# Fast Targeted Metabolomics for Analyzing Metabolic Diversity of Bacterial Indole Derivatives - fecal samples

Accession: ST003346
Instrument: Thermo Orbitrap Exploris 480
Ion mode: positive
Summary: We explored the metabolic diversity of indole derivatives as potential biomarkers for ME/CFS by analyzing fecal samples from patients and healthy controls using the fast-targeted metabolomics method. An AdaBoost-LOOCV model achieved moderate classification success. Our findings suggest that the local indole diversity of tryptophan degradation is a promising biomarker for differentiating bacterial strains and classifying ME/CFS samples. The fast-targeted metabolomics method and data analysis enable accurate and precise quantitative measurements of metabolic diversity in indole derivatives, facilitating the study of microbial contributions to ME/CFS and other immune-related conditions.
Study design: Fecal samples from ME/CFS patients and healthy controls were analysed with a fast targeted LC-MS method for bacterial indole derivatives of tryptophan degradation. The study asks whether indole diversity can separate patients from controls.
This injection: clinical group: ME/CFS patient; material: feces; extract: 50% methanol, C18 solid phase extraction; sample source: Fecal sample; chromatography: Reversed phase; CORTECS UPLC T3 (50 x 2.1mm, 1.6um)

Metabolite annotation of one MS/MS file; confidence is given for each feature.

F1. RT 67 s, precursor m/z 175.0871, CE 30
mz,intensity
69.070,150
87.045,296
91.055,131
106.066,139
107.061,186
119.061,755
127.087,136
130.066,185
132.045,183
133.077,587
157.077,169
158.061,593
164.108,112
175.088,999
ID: Ion C10H11N2O+, likely [M+H]+ of C10H10N2O; structure open.
Assigned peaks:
m/z 91.055 C7H7+ (loss of C3H4N2O)
m/z 106.066 C7H8N+ (loss of C3H3NO)
m/z 107.061 C6H7N2+ (loss of C4H4O)
m/z 119.061 C7H7N2+ (loss of C3H4O)
m/z 130.066 C9H8N+ (loss of CH3NO)
m/z 132.045 C8H6NO+ (loss of C2H5N)
m/z 133.077 C8H9N2+ (loss of C2H2O)
m/z 157.077 C10H9N2+ (loss of H2O)
m/z 158.061 C10H8NO+ (loss of NH3)
m/z 175.088 C10H11N2O+ precursor

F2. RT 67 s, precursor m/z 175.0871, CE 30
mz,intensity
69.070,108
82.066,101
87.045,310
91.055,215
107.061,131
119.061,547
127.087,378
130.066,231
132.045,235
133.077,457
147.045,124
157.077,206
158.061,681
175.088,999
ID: Ion C10H11N2O+, likely [M+H]+ of C10H10N2O; structure open.
Assigned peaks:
m/z 82.066 C5H8N+ (loss of C5H3NO)
m/z 91.055 C7H7+ (loss of C3H4N2O)
m/z 107.061 C6H7N2+ (loss of C4H4O)
m/z 119.061 C7H7N2+ (loss of C3H4O)
m/z 130.066 C9H8N+ (loss of CH3NO)
m/z 132.045 C8H6NO+ (loss of C2H5N)
m/z 133.077 C8H9N2+ (loss of C2H2O)
m/z 157.077 C10H9N2+ (loss of H2O)
m/z 158.061 C10H8NO+ (loss of NH3)
m/z 175.088 C10H11N2O+ precursor

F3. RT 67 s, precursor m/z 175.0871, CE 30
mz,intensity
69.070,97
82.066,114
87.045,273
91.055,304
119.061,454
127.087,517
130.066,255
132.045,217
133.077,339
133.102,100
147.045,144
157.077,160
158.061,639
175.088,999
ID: Ion C10H11N2O+, likely [M+H]+ of C10H10N2O; structure open.
Assigned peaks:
m/z 82.066 C5H8N+ (loss of C5H3NO)
m/z 91.055 C7H7+ (loss of C3H4N2O)
m/z 119.061 C7H7N2+ (loss of C3H4O)
m/z 130.066 C9H8N+ (loss of CH3NO)
m/z 132.045 C8H6NO+ (loss of C2H5N)
m/z 133.077 C8H9N2+ (loss of C2H2O)
m/z 157.077 C10H9N2+ (loss of H2O)
m/z 158.061 C10H8NO+ (loss of NH3)
m/z 175.088 C10H11N2O+ precursor

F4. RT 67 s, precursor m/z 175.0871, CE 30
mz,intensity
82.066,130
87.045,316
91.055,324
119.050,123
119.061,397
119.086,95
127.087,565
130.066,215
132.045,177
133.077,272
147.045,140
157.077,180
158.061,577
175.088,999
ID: Ion C10H11N2O+, likely [M+H]+ of C10H10N2O; structure open.
Assigned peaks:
m/z 82.066 C5H8N+ (loss of C5H3NO)
m/z 91.055 C7H7+ (loss of C3H4N2O)
m/z 119.050 C8H7O+ (loss of C2H4N2)
m/z 119.061 C7H7N2+ (loss of C3H4O)
m/z 119.086 C9H11+ (loss of CN2O)
m/z 130.066 C9H8N+ (loss of CH3NO)
m/z 132.045 C8H6NO+ (loss of C2H5N)
m/z 133.077 C8H9N2+ (loss of C2H2O)
m/z 157.077 C10H9N2+ (loss of H2O)
m/z 158.061 C10H8NO+ (loss of NH3)
m/z 175.088 C10H11N2O+ precursor

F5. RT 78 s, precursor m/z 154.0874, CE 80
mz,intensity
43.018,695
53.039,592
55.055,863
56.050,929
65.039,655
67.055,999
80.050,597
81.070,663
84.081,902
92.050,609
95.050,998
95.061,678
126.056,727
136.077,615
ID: Composition C8H12NO2+; not identified further.
Assigned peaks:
m/z 43.018 C2H3O+
m/z 53.039 C4H5+
m/z 55.055 C4H7+ (loss of C4H5NO2)
m/z 56.050 C3H6N+ (loss of C5H6O2)
m/z 65.039 C5H5+ (loss of C3H7NO2)
m/z 67.055 C5H7+ (loss of C3H5NO2)
m/z 80.050 C5H6N+ (loss of C3H6O2)
m/z 81.070 C6H9+ (loss of C2H3NO2)
m/z 84.081 C5H10N+ (loss of C3H2O2)
m/z 92.050 C6H6N+ (loss of C2H6O2)
m/z 95.050 C6H7O+ (loss of C2H5NO)
m/z 126.056 C6H8NO2+ (loss of C2H4)
m/z 136.077 C8H10NO+ (loss of H2O)

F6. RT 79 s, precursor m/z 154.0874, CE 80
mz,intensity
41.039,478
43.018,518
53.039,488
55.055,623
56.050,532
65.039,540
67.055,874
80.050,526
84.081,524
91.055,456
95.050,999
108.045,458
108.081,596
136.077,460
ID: Composition C8H12NO2+; not identified further.
Assigned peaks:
m/z 41.039 C3H5+
m/z 43.018 C2H3O+
m/z 53.039 C4H5+
m/z 55.055 C4H7+ (loss of C4H5NO2)
m/z 56.050 C3H6N+ (loss of C5H6O2)
m/z 65.039 C5H5+ (loss of C3H7NO2)
m/z 67.055 C5H7+ (loss of C3H5NO2)
m/z 80.050 C5H6N+ (loss of C3H6O2)
m/z 84.081 C5H10N+ (loss of C3H2O2)
m/z 91.055 C7H7+ (loss of CH5NO2)
m/z 95.050 C6H7O+ (loss of C2H5NO)
m/z 108.045 C6H6NO+ (loss of C2H6O)
m/z 108.081 C7H10N+ (loss of CH2O2)
m/z 136.077 C8H10NO+ (loss of H2O)

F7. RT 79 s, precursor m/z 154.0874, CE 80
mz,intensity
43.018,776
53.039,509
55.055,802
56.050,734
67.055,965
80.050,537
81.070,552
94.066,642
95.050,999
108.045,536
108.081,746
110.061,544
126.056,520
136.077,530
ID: Composition C8H12NO2+; not identified further.
Assigned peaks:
m/z 43.018 C2H3O+
m/z 53.039 C4H5+
m/z 55.055 C4H7+ (loss of C4H5NO2)
m/z 56.050 C3H6N+ (loss of C5H6O2)
m/z 67.055 C5H7+ (loss of C3H5NO2)
m/z 80.050 C5H6N+ (loss of C3H6O2)
m/z 81.070 C6H9+ (loss of C2H3NO2)
m/z 94.066 C6H8N+ (loss of C2H4O2)
m/z 95.050 C6H7O+ (loss of C2H5NO)
m/z 108.045 C6H6NO+ (loss of C2H6O)
m/z 108.081 C7H10N+ (loss of CH2O2)
m/z 110.061 C6H8NO+ (loss of C2H4O)
m/z 126.056 C6H8NO2+ (loss of C2H4)
m/z 136.077 C8H10NO+ (loss of H2O)

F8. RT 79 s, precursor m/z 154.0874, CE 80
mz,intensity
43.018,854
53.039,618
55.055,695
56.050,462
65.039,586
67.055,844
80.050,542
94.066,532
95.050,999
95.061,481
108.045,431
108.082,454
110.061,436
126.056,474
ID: Composition C8H12NO2+; not identified further.
Assigned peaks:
m/z 43.018 C2H3O+
m/z 53.039 C4H5+
m/z 55.055 C4H7+ (loss of C4H5NO2)
m/z 56.050 C3H6N+ (loss of C5H6O2)
m/z 65.039 C5H5+ (loss of C3H7NO2)
m/z 67.055 C5H7+ (loss of C3H5NO2)
m/z 80.050 C5H6N+ (loss of C3H6O2)
m/z 94.066 C6H8N+ (loss of C2H4O2)
m/z 95.050 C6H7O+ (loss of C2H5NO)
m/z 108.045 C6H6NO+ (loss of C2H6O)
m/z 108.082 C7H10N+ (loss of CH2O2)
m/z 110.061 C6H8NO+ (loss of C2H4O)
m/z 126.056 C6H8NO2+ (loss of C2H4)

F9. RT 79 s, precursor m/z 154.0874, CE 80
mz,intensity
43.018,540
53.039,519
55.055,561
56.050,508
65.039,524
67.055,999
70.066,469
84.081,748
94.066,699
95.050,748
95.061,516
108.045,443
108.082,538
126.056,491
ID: Composition C8H12NO2+; not identified further.
Assigned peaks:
m/z 43.018 C2H3O+
m/z 53.039 C4H5+
m/z 55.055 C4H7+ (loss of C4H5NO2)
m/z 56.050 C3H6N+ (loss of C5H6O2)
m/z 65.039 C5H5+ (loss of C3H7NO2)
m/z 67.055 C5H7+ (loss of C3H5NO2)
m/z 70.066 C4H8N+ (loss of C4H4O2)
m/z 84.081 C5H10N+ (loss of C3H2O2)
m/z 94.066 C6H8N+ (loss of C2H4O2)
m/z 95.050 C6H7O+ (loss of C2H5NO)
m/z 108.045 C6H6NO+ (loss of C2H6O)
m/z 108.082 C7H10N+ (loss of CH2O2)
m/z 126.056 C6H8NO2+ (loss of C2H4)

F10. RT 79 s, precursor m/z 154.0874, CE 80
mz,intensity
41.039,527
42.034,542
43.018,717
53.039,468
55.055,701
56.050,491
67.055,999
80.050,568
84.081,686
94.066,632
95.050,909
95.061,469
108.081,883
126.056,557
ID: Composition C8H12NO2+; not identified further.
Assigned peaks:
m/z 41.039 C3H5+
m/z 42.034 C2H4N+
m/z 43.018 C2H3O+
m/z 53.039 C4H5+
m/z 55.055 C4H7+ (loss of C4H5NO2)
m/z 56.050 C3H6N+ (loss of C5H6O2)
m/z 67.055 C5H7+ (loss of C3H5NO2)
m/z 80.050 C5H6N+ (loss of C3H6O2)
m/z 84.081 C5H10N+ (loss of C3H2O2)
m/z 94.066 C6H8N+ (loss of C2H4O2)
m/z 95.050 C6H7O+ (loss of C2H5NO)
m/z 108.081 C7H10N+ (loss of CH2O2)
m/z 126.056 C6H8NO2+ (loss of C2H4)

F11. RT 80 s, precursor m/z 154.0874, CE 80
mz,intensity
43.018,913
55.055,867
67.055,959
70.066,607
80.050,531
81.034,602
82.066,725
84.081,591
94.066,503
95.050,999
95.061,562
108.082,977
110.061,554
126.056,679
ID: Composition C8H12NO2+; not identified further.
Assigned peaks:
m/z 43.018 C2H3O+
m/z 55.055 C4H7+ (loss of C4H5NO2)
m/z 67.055 C5H7+ (loss of C3H5NO2)
m/z 70.066 C4H8N+ (loss of C4H4O2)
m/z 80.050 C5H6N+ (loss of C3H6O2)
m/z 81.034 C5H5O+ (loss of C3H7NO)
m/z 82.066 C5H8N+ (loss of C3H4O2)
m/z 84.081 C5H10N+ (loss of C3H2O2)
m/z 94.066 C6H8N+ (loss of C2H4O2)
m/z 95.050 C6H7O+ (loss of C2H5NO)
m/z 108.082 C7H10N+ (loss of CH2O2)
m/z 110.061 C6H8NO+ (loss of C2H4O)
m/z 126.056 C6H8NO2+ (loss of C2H4)

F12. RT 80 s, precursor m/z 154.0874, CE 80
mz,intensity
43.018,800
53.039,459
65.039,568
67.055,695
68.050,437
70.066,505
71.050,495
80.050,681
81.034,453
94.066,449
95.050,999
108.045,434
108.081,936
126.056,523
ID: Composition C8H12NO2+; not identified further.
Assigned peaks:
m/z 43.018 C2H3O+
m/z 53.039 C4H5+
m/z 65.039 C5H5+ (loss of C3H7NO2)
m/z 67.055 C5H7+ (loss of C3H5NO2)
m/z 68.050 C4H6N+ (loss of C4H6O2)
m/z 70.066 C4H8N+ (loss of C4H4O2)
m/z 71.050 C4H7O+ (loss of C4H5NO)
m/z 80.050 C5H6N+ (loss of C3H6O2)
m/z 81.034 C5H5O+ (loss of C3H7NO)
m/z 94.066 C6H8N+ (loss of C2H4O2)
m/z 95.050 C6H7O+ (loss of C2H5NO)
m/z 108.045 C6H6NO+ (loss of C2H6O)
m/z 108.081 C7H10N+ (loss of CH2O2)
m/z 126.056 C6H8NO2+ (loss of C2H4)
